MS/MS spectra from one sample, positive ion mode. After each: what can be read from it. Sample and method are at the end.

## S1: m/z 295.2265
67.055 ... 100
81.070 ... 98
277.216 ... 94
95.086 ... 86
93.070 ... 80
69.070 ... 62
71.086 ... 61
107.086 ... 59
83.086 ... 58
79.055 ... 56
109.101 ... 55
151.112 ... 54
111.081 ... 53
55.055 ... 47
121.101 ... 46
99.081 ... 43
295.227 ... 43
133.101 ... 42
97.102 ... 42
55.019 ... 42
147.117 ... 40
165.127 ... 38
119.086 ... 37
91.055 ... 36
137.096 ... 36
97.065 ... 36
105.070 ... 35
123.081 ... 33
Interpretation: Composition C18H31O3+; not identified further. Estimated probability 1.00. It comes off at 8.5 min.
Annotated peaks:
55.019 C3H3O+
55.055 C4H7+
67.055 C5H7+
69.070 C5H9+
71.086 C5H11+
79.055 C6H7+
81.070 C6H9+
83.086 C6H11+
91.055 C7H7+
93.070 C7H9+
95.086 C7H11+
97.065 C6H9O+ loss of C12H22O2
97.102 C7H13+ loss of C11H18O3
99.081 C6H11O+ loss of C12H20O2
105.070 C8H9+ loss of C10H22O3
107.086 C8H11+ loss of C10H20O3
109.101 C8H13+ loss of C10H18O3
111.081 C7H11O+ loss of C11H20O2
119.086 C9H11+ loss of C9H20O3
121.101 C9H13+ loss of C9H18O3
123.081 C8H11O+ loss of C10H20O2
133.101 C10H13+ loss of C8H18O3
137.096 C9H13O+ loss of C9H18O2
147.117 C11H15+ loss of C7H16O3
151.112 C10H15O+ loss of C8H16O2
165.127 C11H17O+ loss of C7H14O2
295.227 precursor

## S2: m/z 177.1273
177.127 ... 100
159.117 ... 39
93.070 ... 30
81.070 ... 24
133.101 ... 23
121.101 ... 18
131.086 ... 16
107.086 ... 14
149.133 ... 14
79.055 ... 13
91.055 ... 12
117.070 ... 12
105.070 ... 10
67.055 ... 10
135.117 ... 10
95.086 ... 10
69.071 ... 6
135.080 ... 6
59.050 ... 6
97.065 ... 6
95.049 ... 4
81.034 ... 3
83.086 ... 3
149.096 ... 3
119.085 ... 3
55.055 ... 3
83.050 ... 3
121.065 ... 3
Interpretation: Composition C12H17O+; not identified further. Estimated probability 1.00. It comes off at 8.5 min.
Annotated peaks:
55.055 C4H7+ loss of C8H10O
59.050 C3H7O+ loss of C9H10
67.055 C5H7+ loss of C7H10O
69.071 C5H9+ loss of C7H8O
79.055 C6H7+ loss of C6H10O
81.034 C5H5O+ loss of C7H12
81.070 C6H9+ loss of C6H8O
83.050 C5H7O+ loss of C7H10
83.086 C6H11+ loss of C6H6O
91.055 C7H7+ loss of C5H10O
93.070 C7H9+ loss of C5H8O
95.049 C6H7O+ loss of C6H10
95.086 C7H11+ loss of C5H6O
97.065 C6H9O+ loss of C6H8
105.070 C8H9+ loss of C4H8O
107.086 C8H11+ loss of C4H6O
117.070 C9H9+ loss of C3H8O
119.085 C9H11+ loss of C3H6O
121.065 C8H9O+ loss of C4H8
121.101 C9H13+ loss of C3H4O
131.086 C10H11+ loss of C2H6O
133.101 C10H13+ loss of C2H4O
135.080 C9H11O+ loss of C3H6
135.117 C10H15+ loss of C2H2O
149.096 C10H13O+ loss of C2H4
149.133 C11H17+ loss of CO
159.117 C12H15+ loss of H2O
177.127 precursor

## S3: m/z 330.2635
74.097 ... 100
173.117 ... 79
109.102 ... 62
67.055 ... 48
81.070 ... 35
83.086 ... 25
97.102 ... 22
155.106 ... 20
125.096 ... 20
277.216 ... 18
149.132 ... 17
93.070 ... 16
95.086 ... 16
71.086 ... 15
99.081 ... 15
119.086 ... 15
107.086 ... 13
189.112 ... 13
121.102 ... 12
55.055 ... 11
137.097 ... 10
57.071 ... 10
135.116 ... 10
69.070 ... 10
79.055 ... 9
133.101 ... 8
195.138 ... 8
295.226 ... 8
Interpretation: Composition C18H36NO4+; not identified further. Estimated probability 1.00. It comes off at 8.5 min.
Annotated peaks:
55.055 C4H7+
57.071 C4H9+
67.055 C5H7+
69.070 C5H9+
71.086 C5H11+
79.055 C6H7+
81.070 C6H9+
83.086 C6H11+
93.070 C7H9+
95.086 C7H11+
97.102 C7H13+
99.081 C6H11O+
107.086 C8H11+
109.102 C8H13+
119.086 C9H11+
121.102 C9H13+
125.096 C8H13O+
133.101 C10H13+ loss of C8H23NO4
135.116 C10H15+ loss of C8H21NO4
137.097 C9H13O+ loss of C9H23NO3
149.132 C11H17+ loss of C7H19NO4
155.106 C9H15O2+ loss of C9H21NO2
173.117 C9H17O3+ loss of C9H19NO
189.112 C9H17O4+ loss of C9H19N
277.216 C18H29O2+ loss of 2 H2O + NH3

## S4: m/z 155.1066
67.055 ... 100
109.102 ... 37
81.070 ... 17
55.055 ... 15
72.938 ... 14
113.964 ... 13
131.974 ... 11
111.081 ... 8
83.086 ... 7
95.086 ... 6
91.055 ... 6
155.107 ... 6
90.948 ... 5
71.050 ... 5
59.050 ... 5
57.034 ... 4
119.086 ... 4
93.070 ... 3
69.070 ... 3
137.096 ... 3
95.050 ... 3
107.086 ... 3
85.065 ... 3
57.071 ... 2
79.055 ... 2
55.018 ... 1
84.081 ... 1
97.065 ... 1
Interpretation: Composition C9H15O2+; not identified further. Estimated probability 1.00. Co-elutes with S3, which gives this ion as a fragment: possibly formed in the source. It comes off at 8.5 min.
Annotated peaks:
55.055 C4H7+ loss of C5H8O2
57.034 C3H5O+ loss of C6H10O
59.050 C3H7O+ loss of C6H8O
67.055 C5H7+ loss of C4H8O2
71.050 C4H7O+ loss of C5H8O
81.070 C6H9+ loss of C3H6O2
83.086 C6H11+ loss of C3H4O2
91.055 C7H7+ loss of C2H8O2
95.086 C7H11+ loss of C2H4O2
109.102 C8H13+ loss of CH2O2
111.081 C7H11O+ loss of C2H4O
155.107 precursor

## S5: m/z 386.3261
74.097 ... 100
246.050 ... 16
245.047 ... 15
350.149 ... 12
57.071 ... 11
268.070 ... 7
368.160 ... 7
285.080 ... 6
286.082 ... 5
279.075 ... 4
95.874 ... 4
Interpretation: Composition C22H44NO4+; not identified further. Estimated probability 0.93. It comes off at 8.5 min.
Annotated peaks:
57.071 C4H9+
74.097 C4H12N+

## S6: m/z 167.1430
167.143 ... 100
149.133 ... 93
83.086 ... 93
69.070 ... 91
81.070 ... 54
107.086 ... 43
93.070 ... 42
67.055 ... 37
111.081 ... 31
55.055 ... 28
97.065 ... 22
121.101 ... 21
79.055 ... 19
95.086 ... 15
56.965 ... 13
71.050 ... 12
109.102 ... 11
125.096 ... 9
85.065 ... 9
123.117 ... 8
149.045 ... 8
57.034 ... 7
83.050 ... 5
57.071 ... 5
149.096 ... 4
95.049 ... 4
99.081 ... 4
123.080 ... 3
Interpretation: Composition C11H19O+; not identified further. Estimated probability 1.00. It comes off at 8.6 min.
Annotated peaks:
55.055 C4H7+ loss of C7H12O
57.034 C3H5O+ loss of C8H14
57.071 C4H9+ loss of C7H10O
67.055 C5H7+ loss of C6H12O
69.070 C5H9+ loss of C6H10O
71.050 C4H7O+ loss of C7H12
79.055 C6H7+ loss of C5H12O
81.070 C6H9+ loss of C5H10O
83.050 C5H7O+ loss of C6H12
83.086 C6H11+ loss of C5H8O
85.065 C5H9O+ loss of C6H10
93.070 C7H9+ loss of C4H10O
95.049 C6H7O+ loss of C5H12
95.086 C7H11+ loss of C4H8O
97.065 C6H9O+ loss of C5H10
99.081 C6H11O+ loss of C5H8
107.086 C8H11+ loss of C3H8O
109.102 C8H13+ loss of C3H6O
111.081 C7H11O+ loss of C4H8
121.101 C9H13+ loss of C2H6O
123.117 C9H15+ loss of C2H4O
125.096 C8H13O+ loss of C3H6
149.133 C11H17+ loss of H2O
167.143 precursor

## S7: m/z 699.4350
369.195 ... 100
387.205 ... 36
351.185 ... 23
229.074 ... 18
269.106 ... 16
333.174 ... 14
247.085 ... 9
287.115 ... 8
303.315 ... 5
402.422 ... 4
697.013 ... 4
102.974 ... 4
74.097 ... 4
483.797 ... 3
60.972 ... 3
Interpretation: No annotation. It comes off at 8.6 min.

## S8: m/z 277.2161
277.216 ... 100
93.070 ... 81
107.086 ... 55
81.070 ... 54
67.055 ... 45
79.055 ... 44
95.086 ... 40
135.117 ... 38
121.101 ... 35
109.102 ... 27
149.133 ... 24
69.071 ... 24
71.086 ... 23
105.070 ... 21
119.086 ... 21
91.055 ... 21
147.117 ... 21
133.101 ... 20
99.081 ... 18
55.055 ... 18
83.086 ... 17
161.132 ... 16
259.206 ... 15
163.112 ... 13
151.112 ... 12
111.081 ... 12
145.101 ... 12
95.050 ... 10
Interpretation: Composition C18H29O2+; not identified further. Estimated probability 1.00. Possibly an in-source product of S3. It comes off at 8.6 min.
Annotated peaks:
55.055 C4H7+
67.055 C5H7+
69.071 C5H9+
71.086 C5H11+
79.055 C6H7+ loss of C12H22O2
81.070 C6H9+ loss of C12H20O2
83.086 C6H11+ loss of C12H18O2
91.055 C7H7+ loss of C11H22O2
93.070 C7H9+ loss of C11H20O2
95.050 C6H7O+ loss of C12H22O
95.086 C7H11+ loss of C11H18O2
99.081 C6H11O+ loss of C12H18O
105.070 C8H9+ loss of C10H20O2
107.086 C8H11+ loss of C10H18O2
109.102 C8H13+ loss of C10H16O2
111.081 C7H11O+ loss of C11H18O
119.086 C9H11+ loss of C9H18O2
121.101 C9H13+ loss of C9H16O2
133.101 C10H13+ loss of C8H16O2
135.117 C10H15+ loss of C8H14O2
145.101 C11H13+ loss of C7H16O2
147.117 C11H15+ loss of C7H14O2
149.133 C11H17+ loss of C7H12O2
151.112 C10H15O+ loss of C8H14O
161.132 C12H17+ loss of C6H12O2
163.112 C11H15O+ loss of C7H14O
259.206 C18H27O+ loss of H2O
277.216 precursor

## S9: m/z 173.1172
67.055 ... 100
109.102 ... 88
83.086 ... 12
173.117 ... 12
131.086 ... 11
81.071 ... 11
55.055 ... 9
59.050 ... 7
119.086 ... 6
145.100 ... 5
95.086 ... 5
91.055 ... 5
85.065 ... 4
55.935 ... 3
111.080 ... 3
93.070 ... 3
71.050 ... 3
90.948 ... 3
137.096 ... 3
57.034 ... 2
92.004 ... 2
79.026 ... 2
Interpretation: C9H17O3+; most likely C9H16O3 as [M+H]+. No structure assigned. Estimated probability 0.97. It comes off at 8.6 min.
Chance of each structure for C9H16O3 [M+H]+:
14% FA 9:1+1O, O=CCCCCCCCC(=O)O
86% other
Annotated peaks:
55.055 C4H7+ loss of C5H10O3
59.050 C3H7O+ loss of C6H10O2
67.055 C5H7+ loss of C4H10O3
81.071 C6H9+ loss of C3H8O3
83.086 C6H11+ loss of C3H6O3
85.065 C5H9O+ loss of C4H8O2
91.055 C7H7+ loss of C2H10O3
95.086 C7H11+ loss of C2H6O3
109.102 C8H13+ loss of CH2O2 + H2O
119.086 C9H11+ loss of 3 H2O
173.117 precursor

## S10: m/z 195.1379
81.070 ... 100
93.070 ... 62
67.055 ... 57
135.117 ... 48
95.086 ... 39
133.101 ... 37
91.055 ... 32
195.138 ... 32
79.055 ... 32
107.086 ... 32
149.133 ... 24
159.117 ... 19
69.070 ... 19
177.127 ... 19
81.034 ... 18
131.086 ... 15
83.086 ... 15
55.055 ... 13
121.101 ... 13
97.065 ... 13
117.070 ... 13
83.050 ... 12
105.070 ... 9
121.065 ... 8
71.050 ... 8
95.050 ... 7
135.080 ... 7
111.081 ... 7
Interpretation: Composition C12H19O2+; not identified further. Estimated probability 1.00. It comes off at 8.6 min.
Annotated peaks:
55.055 C4H7+ loss of C8H12O2
67.055 C5H7+ loss of C7H12O2
69.070 C5H9+ loss of C7H10O2
71.050 C4H7O+ loss of C8H12O
79.055 C6H7+ loss of C6H12O2
81.034 C5H5O+ loss of C7H14O
81.070 C6H9+ loss of C6H10O2
83.050 C5H7O+ loss of C7H12O
83.086 C6H11+ loss of C6H8O2
91.055 C7H7+ loss of C5H12O2
93.070 C7H9+ loss of C5H10O2
95.050 C6H7O+ loss of C6H12O
95.086 C7H11+ loss of C5H8O2
97.065 C6H9O+ loss of C6H10O
105.070 C8H9+ loss of C4H10O2
107.086 C8H11+ loss of C4H8O2
111.081 C7H11O+ loss of C5H8O
117.070 C9H9+ loss of C3H10O2
121.065 C8H9O+ loss of C4H10O
121.101 C9H13+ loss of C3H6O2
131.086 C10H11+ loss of C2H8O2
133.101 C10H13+ loss of C2H6O2
135.080 C9H11O+ loss of C3H8O
135.117 C10H15+ loss of C2H4O2
149.133 C11H17+ loss of CH2O2
159.117 C12H15+ loss of 2 H2O
177.127 C12H17O+ loss of H2O
195.138 precursor

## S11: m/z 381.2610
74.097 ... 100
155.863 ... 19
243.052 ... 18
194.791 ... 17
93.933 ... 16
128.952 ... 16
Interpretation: No annotation. It comes off at 8.7 min.

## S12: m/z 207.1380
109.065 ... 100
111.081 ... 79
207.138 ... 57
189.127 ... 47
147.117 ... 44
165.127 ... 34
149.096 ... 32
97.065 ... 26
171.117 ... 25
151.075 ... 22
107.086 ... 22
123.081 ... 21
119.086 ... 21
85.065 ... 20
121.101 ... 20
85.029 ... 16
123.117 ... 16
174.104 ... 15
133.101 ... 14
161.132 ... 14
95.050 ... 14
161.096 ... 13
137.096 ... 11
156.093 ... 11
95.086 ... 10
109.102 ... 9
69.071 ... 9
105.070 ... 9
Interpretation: Composition C13H19O2+; not identified further. Estimated probability 1.00. It comes off at 8.7 min.
Chance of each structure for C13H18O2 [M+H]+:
6% 4-Oxo-b-ionone, CC(=O)C=CC1=C(C)C(=O)CCC1(C)C
4% CC1=CCC2(O1)C(C)=CC(=O)CC2(C)C
4% 3,5,5-trimethyl-4-[(E)-3-oxobut-1-enyl]cyclohex-3-en-1-one, CC(=O)C=CC1=C(C)CC(=O)CC1(C)C
86% other
Annotated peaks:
69.071 C5H9+ loss of C8H10O2
85.029 C4H5O2+ loss of C9H14
85.065 C5H9O+ loss of C8H10O
95.050 C6H7O+ loss of C7H12O
95.086 C7H11+ loss of C6H8O2
97.065 C6H9O+ loss of C7H10O
105.070 C8H9+ loss of C5H10O2
107.086 C8H11+ loss of C5H8O2
109.065 C7H9O+ loss of C6H10O
109.102 C8H13+ loss of C5H6O2
111.081 C7H11O+ loss of C6H8O
119.086 C9H11+ loss of C4H8O2
121.101 C9H13+ loss of C4H6O2
123.081 C8H11O+ loss of C5H8O
123.117 C9H15+ loss of C4H4O2
133.101 C10H13+ loss of C3H6O2
137.096 C9H13O+ loss of C4H6O
147.117 C11H15+ loss of C2H4O2
149.096 C10H13O+ loss of C3H6O
151.075 C9H11O2+ loss of C4H8
156.093 C12H12+•
161.096 C11H13O+ loss of C2H6O
161.132 C12H17+ loss of CH2O2
165.127 C11H17O+ loss of C2H2O
171.117 C13H15+ loss of 2 H2O
174.104 C12H14O+•
189.127 C13H17O+ loss of H2O
207.138 precursor

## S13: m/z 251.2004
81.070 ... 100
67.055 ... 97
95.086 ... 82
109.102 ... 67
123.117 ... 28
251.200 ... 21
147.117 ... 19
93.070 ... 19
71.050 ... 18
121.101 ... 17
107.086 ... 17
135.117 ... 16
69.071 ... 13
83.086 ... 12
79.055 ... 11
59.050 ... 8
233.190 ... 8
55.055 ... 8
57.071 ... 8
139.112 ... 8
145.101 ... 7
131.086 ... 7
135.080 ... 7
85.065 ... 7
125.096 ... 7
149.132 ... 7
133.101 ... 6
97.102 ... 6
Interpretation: Composition C16H27O2+; not identified further. Class: Fatty Acyls. Estimated probability 1.00. It comes off at 8.8 min.
Annotated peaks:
55.055 C4H7+ loss of C12H20O2
57.071 C4H9+ loss of C12H18O2
59.050 C3H7O+ loss of C13H20O
67.055 C5H7+ loss of C11H20O2
69.071 C5H9+ loss of C11H18O2
71.050 C4H7O+ loss of C12H20O
79.055 C6H7+ loss of C10H20O2
81.070 C6H9+ loss of C10H18O2
83.086 C6H11+ loss of C10H16O2
85.065 C5H9O+ loss of C11H18O
93.070 C7H9+ loss of C9H18O2
95.086 C7H11+ loss of C9H16O2
97.102 C7H13+ loss of C9H14O2
107.086 C8H11+ loss of C8H16O2
109.102 C8H13+ loss of C8H14O2
121.101 C9H13+ loss of C7H14O2
123.117 C9H15+ loss of C7H12O2
125.096 C8H13O+ loss of C8H14O
131.086 C10H11+ loss of C6H16O2
133.101 C10H13+ loss of C6H14O2
135.080 C9H11O+ loss of C7H16O
135.117 C10H15+ loss of C6H12O2
139.112 C9H15O+ loss of C7H12O
147.117 C11H15+ loss of C5H12O2
149.132 C11H17+ loss of C5H10O2
233.190 C16H25O+ loss of H2O
251.200 precursor

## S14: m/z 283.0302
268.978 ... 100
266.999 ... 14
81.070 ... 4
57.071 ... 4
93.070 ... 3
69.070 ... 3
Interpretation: Not annotated. It comes off at 8.8 min.

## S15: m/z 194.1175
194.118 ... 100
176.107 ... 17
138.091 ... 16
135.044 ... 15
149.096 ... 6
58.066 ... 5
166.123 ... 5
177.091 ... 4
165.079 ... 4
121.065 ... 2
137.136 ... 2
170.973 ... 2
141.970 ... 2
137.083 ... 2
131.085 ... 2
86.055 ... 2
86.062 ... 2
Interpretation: C11H16NO2+; most likely C11H15NO2 as [M+H]+. No structure assigned. Estimated probability 0.91. It comes off at 8.8 min.
Annotated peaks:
58.066 C3H8N+ loss of C8H8O2
121.065 C8H9O+ loss of C3H7NO
131.085 C10H11+ loss of CH5NO2
135.044 C8H7O2+ loss of C3H9N
137.083 C8H11NO+•
138.091 C8H12NO+ loss of C3H4O
149.096 C10H13O+ loss of CH3NO
165.079 C9H11NO2+•
166.123 C10H16NO+ loss of CO
176.107 C11H14NO+ loss of H2O
177.091 C11H13O2+ loss of NH3
194.118 precursor

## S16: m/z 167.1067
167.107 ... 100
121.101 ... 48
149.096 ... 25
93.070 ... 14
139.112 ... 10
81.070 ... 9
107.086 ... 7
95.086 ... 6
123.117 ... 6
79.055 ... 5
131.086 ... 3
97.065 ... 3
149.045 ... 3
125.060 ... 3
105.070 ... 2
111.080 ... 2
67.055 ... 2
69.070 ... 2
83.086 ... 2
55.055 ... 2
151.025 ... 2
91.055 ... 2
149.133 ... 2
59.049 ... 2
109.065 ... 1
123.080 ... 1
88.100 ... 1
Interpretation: C10H15O2+; most likely C10H14O2 as [M+H]+. No structure assigned. Estimated probability 0.94. It comes off at 8.9 min.
Annotated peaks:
67.055 C5H7+ loss of C5H8O2
69.070 C5H9+ loss of C5H6O2
79.055 C6H7+ loss of C4H8O2
81.070 C6H9+ loss of C4H6O2
93.070 C7H9+ loss of C3H6O2
95.086 C7H11+ loss of C3H4O2
97.065 C6H9O+ loss of C4H6O
105.070 C8H9+ loss of C2H6O2
107.086 C8H11+ loss of C2H4O2
111.080 C7H11O+ loss of C3H4O
121.101 C9H13+ loss of CH2O2
123.117 C9H15+ loss of CO2
125.060 C7H9O2+ loss of C3H6
131.086 C10H11+ loss of 2 H2O
139.112 C9H15O+ loss of CO
149.096 C10H13O+ loss of H2O
167.107 precursor

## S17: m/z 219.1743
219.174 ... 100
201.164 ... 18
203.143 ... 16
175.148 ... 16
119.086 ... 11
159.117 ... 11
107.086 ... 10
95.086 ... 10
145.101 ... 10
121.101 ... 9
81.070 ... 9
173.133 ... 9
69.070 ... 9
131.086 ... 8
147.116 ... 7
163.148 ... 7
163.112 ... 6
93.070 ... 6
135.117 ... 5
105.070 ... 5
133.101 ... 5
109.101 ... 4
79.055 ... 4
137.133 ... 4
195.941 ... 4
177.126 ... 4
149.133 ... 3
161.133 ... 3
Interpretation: Composition C15H23O+; not identified further. Estimated probability 1.00. It comes off at 8.9 min.
Annotated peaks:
69.070 C5H9+ loss of C10H14O
79.055 C6H7+ loss of C9H16O
81.070 C6H9+ loss of C9H14O
93.070 C7H9+ loss of C8H14O
95.086 C7H11+ loss of C8H12O
105.070 C8H9+ loss of C7H14O
107.086 C8H11+ loss of C7H12O
109.101 C8H13+ loss of C7H10O
119.086 C9H11+ loss of C6H12O
121.101 C9H13+ loss of C6H10O
131.086 C10H11+ loss of C5H12O
133.101 C10H13+ loss of C5H10O
135.117 C10H15+ loss of C5H8O
137.133 C10H17+ loss of C5H6O
145.101 C11H13+ loss of C4H10O
147.116 C11H15+ loss of C4H8O
149.133 C11H17+ loss of C4H6O
159.117 C12H15+ loss of C3H8O
161.133 C12H17+ loss of C3H6O
163.112 C11H15O+ loss of C4H8
163.148 C12H19+ loss of C3H4O
173.133 C13H17+ loss of C2H6O
175.148 C13H19+ loss of C2H4O
201.164 C15H21+ loss of H2O
203.143 C14H19O+ loss of CH4
219.174 precursor

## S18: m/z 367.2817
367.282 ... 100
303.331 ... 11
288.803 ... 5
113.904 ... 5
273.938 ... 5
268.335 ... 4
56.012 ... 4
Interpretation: No confident match or formula. It comes off at 8.9 min.

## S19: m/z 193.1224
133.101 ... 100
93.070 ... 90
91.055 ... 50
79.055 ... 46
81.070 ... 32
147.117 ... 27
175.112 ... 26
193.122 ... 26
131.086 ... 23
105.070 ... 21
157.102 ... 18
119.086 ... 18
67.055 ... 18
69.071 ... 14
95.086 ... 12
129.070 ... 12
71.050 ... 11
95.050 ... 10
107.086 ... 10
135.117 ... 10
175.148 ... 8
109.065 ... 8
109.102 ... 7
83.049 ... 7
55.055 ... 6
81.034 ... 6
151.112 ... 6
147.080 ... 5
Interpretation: Composition C12H17O2+; not identified further. Estimated probability 1.00. It comes off at 8.9 min.
Annotated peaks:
55.055 C4H7+ loss of C8H10O2
67.055 C5H7+ loss of C7H10O2
69.071 C5H9+ loss of C7H8O2
71.050 C4H7O+ loss of C8H10O
79.055 C6H7+ loss of C6H10O2
81.034 C5H5O+ loss of C7H12O
81.070 C6H9+ loss of C6H8O2
83.049 C5H7O+ loss of C7H10O
91.055 C7H7+ loss of C5H10O2
93.070 C7H9+ loss of C5H8O2
95.050 C6H7O+ loss of C6H10O
95.086 C7H11+ loss of C5H6O2
105.070 C8H9+ loss of C4H8O2
107.086 C8H11+ loss of C4H6O2
109.065 C7H9O+ loss of C5H8O
109.102 C8H13+ loss of C4H4O2
119.086 C9H11+ loss of C3H6O2
129.070 C10H9+ loss of C2H8O2
131.086 C10H11+ loss of C2H6O2
133.101 C10H13+ loss of C2H4O2
135.117 C10H15+ loss of C2H2O2
147.080 C10H11O+ loss of C2H6O
147.117 C11H15+ loss of CH2O2
151.112 C10H15O+ loss of C2H2O
157.102 C12H13+ loss of 2 H2O
175.112 C12H15O+ loss of H2O
193.122 precursor

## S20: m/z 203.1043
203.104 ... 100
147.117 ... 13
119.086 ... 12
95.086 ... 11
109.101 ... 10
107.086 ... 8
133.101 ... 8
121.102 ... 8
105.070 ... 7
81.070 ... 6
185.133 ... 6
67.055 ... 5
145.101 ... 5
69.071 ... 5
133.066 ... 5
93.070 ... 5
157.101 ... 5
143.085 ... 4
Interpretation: Composition C11H16NaO2+; not identified further. Estimated probability 0.91. It comes off at 9.0 min.
Annotated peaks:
67.055 C5H7+ loss of C6H9NaO2
69.071 C5H9+ loss of C6H7NaO2
81.070 C6H9+ loss of C5H7NaO2
93.070 C7H9+ loss of C4H7NaO2
95.086 C7H11+ loss of C4H5NaO2
105.070 C8H9+ loss of C3H7NaO2
107.086 C8H11+ loss of C3H5NaO2
109.101 C8H13+ loss of C3H3NaO2
119.086 C9H11+ loss of C2H5NaO2
121.102 C9H13+ loss of C2H3NaO2
133.066 C9H9O+ loss of C2H7NaO
133.101 C10H13+ loss of CH3NaO2
143.085 C11H11+ loss of H5NaO2
145.101 C11H13+ loss of H3NaO2
203.104 precursor

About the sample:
Sample origin: Leptolyngbya boryana PCC 6306
Acquired on: Q Exactive HF
Study design: Twenty cyanobacterial strains were grown in shaking flasks to build reference metabolomes for microbeMASST. Supernatants were extracted by solid phase extraction and cell pellets with 80% methanol, so each strain is measured in two extract types.
Run details: material: culture supernatant; extract: solid phase extraction; setting: shaking flask culture
Dataset: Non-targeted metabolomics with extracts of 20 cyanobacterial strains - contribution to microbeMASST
